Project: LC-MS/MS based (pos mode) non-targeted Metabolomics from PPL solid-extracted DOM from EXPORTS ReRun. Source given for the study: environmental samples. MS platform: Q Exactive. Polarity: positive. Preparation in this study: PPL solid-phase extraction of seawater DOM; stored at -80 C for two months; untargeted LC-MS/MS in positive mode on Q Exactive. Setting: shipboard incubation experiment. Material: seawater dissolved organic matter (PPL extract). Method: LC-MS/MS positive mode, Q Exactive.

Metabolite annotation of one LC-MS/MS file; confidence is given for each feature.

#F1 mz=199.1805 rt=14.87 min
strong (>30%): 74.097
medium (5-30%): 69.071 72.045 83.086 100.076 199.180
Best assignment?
Ion C11H23N2O+, likely [M+H]+ of C11H22N2O; structure open.
Ranked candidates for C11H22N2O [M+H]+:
  3-cyclohexyl-1,1-diethylurea, CCN(CC)C(=O)NC1CCCCC1, p=20%
  not listed, p=80%

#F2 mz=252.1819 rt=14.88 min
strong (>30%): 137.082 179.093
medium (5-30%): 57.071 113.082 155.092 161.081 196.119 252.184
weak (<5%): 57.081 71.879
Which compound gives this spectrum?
Ion C12H22N5O+, likely [M+H]+ of C12H21N5O; structure open.

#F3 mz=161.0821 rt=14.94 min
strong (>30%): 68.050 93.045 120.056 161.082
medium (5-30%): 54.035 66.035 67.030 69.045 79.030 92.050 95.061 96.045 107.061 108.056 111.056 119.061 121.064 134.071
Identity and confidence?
The ion is C8H9N4+.

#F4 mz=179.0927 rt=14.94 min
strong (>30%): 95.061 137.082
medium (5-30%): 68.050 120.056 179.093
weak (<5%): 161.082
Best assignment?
The ion is C8H11N4O+.

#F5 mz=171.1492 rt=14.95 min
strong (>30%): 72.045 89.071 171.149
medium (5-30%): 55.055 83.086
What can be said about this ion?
Ion C9H19N2O+, likely [M+H]+ of C9H18N2O; structure open.
Ranked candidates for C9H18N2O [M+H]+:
  3-Cyclohexyl-1,1-dimethylurea, CN(C)C(=O)NC1CCCCC1, p=19%
  not listed, p=81%

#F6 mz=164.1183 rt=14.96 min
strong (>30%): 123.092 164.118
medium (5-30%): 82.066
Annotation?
The ion is C9H14N3+.

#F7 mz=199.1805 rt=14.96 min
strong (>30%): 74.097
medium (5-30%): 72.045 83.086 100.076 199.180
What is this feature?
Ion C11H23N2O+, likely [M+H]+ of C11H22N2O; structure open. Class: Organic carbonic acids and derivatives.
Ranked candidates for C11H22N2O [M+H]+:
  3-cyclohexyl-1,1-diethylurea, CCN(CC)C(=O)NC1CCCCC1, p=20%
  not listed, p=80%

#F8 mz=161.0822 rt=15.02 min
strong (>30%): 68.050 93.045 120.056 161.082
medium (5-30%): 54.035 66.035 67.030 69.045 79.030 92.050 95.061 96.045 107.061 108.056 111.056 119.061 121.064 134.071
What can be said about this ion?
The ion is C8H9N4+.
